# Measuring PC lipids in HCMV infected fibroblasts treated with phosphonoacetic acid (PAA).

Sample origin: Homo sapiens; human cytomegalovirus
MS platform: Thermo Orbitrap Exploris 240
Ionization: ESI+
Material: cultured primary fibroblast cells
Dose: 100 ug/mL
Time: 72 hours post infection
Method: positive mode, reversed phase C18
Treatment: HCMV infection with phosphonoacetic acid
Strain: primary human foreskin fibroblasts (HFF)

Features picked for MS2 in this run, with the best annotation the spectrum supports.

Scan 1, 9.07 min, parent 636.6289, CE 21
250.2532|0.14 "C17H32N+";251.2563|0.13;264.2685|0.31 "C18H34N+";265.2719|0.31;282.2794|0.05 "C18H36NO+";283.2824|0.06;601.6102|0.07;619.6210|1.00
Annotation: Cer 41:1;O2, C41H81NO3, [M+H]+; ceramide by its class-specific fragments.

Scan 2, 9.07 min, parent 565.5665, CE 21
117.0691|0.01 "C9H9+";281.2953|0.15 "C18H37N2+";282.2792|0.23 "C18H36NO+";299.3056|0.20 "C18H39N2O+";309.3263|0.16 "C20H41N2+";310.3104|0.24 "C20H40NO+";327.3368|0.22 "C20H43N2O+";519.6684|0.01;547.5594|0.02;565.5663|1.00 "precursor"
Annotation: Ion formula C36H73N2O2+; adduct and structure open. (p = 1.00)

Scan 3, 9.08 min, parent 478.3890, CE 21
71.0856|0.05 "C5H11+";88.1120|1.00 "C5H14N+";203.0849|0.11;478.3890|0.07 "precursor"
Annotation: Best ion formula, uncertain: C29H52NO4+. (p = 0.78)

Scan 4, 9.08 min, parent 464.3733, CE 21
74.0964|1.00 "C4H12N+";464.3734|0.10 "precursor"
Annotation: Best ion formula, uncertain: C28H50NO4+. (p = 0.78)

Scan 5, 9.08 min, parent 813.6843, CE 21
184.0732|1.00 "C5H15NO4P+";207.9979|0.05;813.6871|0.51 "precursor"
Annotation: [M+H]+ of SM 42:2;O2, C47H93N2O6P (rule-based lipid annotation).

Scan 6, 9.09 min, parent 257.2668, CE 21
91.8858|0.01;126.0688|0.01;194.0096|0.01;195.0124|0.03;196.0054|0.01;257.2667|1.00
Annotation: No confident match or formula.

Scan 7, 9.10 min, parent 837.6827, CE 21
146.9818|0.03 "C2H5NaO4P+";184.0733|0.03;654.6150|0.40 "C42H81NNaO2+";655.6221|0.02;778.6083|0.46 "C44H86NNaO6P+";779.6125|0.02;837.6822|1.00 "precursor"
Annotation: Likely formula C47H95N2O6P ([M+Na]+, ion C47H95N2NaO6P+). Class: Sphingolipids. (p = 0.91)

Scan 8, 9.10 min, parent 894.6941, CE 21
184.0732|1.00 "C5H15NO4P+";207.9983|0.04;894.6957|0.93 "precursor"
Annotation: Level 3: PC 44:4 | C52H96NO8P | [M+H]+.

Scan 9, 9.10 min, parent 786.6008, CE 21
184.0733|1.00 "C5H15NO4P+";392.2901|0.03;395.3511|0.10 "C25H47O3+";423.3831|0.05 "C27H51O3+";786.5967|0.67 "precursor"
Annotation: Fragments are those of a phosphatidylcholine. Mass fits PC 36:2, C44H84NO8P, as [M+H]+.

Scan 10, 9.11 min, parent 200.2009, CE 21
111.1168|0.01;140.1434|0.33 "C9H18N+";168.1750|0.01;200.2010|1.00 "precursor"
Annotation: Ion formula C12H26NO+; adduct and structure open. (p = 1.00)

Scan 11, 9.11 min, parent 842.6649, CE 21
184.0733|1.00 "C5H15NO4P+";185.0768|0.07;264.2690|0.03;657.5807|0.08 "C43H77O4+";701.6435|0.10 "C46H85O4+";824.7259|0.05;842.6532|0.17 "precursor"
Annotation: Ion formula C48H93NO8P+; adduct and structure open. Class: Glycerophospholipids. (p = 0.99)

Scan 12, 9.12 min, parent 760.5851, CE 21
184.0732|1.00 "C5H15NO4P+";760.5845|0.80 "precursor"
Annotation: PC 34:1, C42H82NO8P, [M+H]+; phosphatidylcholine by its class-specific fragments.

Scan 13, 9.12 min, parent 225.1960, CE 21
81.8765|0.01;88.1121|0.01 "C5H14N+";100.1120|0.06 "C6H14N+";102.1276|0.04 "C6H16N+";109.1012|0.01 "C8H13+";225.1961|1.00 "precursor"
Annotation: Dicyclohexylurea, O=C(NC1CCCCC1)NC1CCCCC1; C13H24N2O, [M+H]+. No standard was run. Class: Organic carbonic acids and derivatives. (p = 0.92).
Possible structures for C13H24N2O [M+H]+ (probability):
  92% Dicyclohexylurea, O=C(NC1CCCCC1)NC1CCCCC1
  8% other

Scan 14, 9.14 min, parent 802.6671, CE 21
184.0733|1.00 "C5H15NO4P+";413.2661|0.42 "C19H42O7P+";802.6698|0.75 "precursor"
Annotation: Lipid: PC O-38:1 (C46H92NO7P, [M+H]+).

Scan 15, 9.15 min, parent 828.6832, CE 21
184.0733|1.00 "C5H15NO4P+";203.0849|0.08 "C16H11+";828.6845|0.72 "precursor"
Annotation: ether phosphatidylcholine; PC O-40:2; C48H94NO7P; [M+H]+.

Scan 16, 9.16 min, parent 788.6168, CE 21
184.0732|1.00 "C5H15NO4P+";603.5333|0.05 "C39H71O4+";788.6137|0.70 "precursor"
Annotation: Fragments are those of a phosphatidylcholine. Mass fits PC 36:1, C44H86NO8P, as [M+H]+.

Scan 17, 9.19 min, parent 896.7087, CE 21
184.0732|1.00 "C5H15NO4P+";185.0772|0.04;207.9981|0.10;689.6488|0.03;896.7144|0.81 "precursor"
Annotation: phosphatidylcholine; PC 44:3; C52H98NO8P; [M+H]+.

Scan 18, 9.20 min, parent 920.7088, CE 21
184.0732|1.00 "C5H15NO4P+";920.7101|0.75 "precursor"
Annotation: [M+H]+ of PC 46:5, C54H98NO8P (rule-based lipid annotation). Only the total of carbons and double bonds is known.

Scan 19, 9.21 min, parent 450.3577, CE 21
60.0808|1.00 "C3H10N+";149.0233|0.05 "C8H5O3+";391.2844|0.06 "C24H39O4+";450.3575|0.14 "precursor"
Annotation: Ion formula C27H48NO4+; adduct and structure open. (p = 0.97)

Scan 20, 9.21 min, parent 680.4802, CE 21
88.1120|1.00;102.1279|0.24;275.9125|0.13;307.8231|0.11;317.2637|0.13;349.2066|0.12;444.4736|0.12;451.2244|0.16;519.6040|0.14;663.4540|0.22 "C42H64O4P+"
Annotation: Ion formula C42H67NO4P+; adduct and structure open. This ion alone may not settle the call. (p = 0.93)
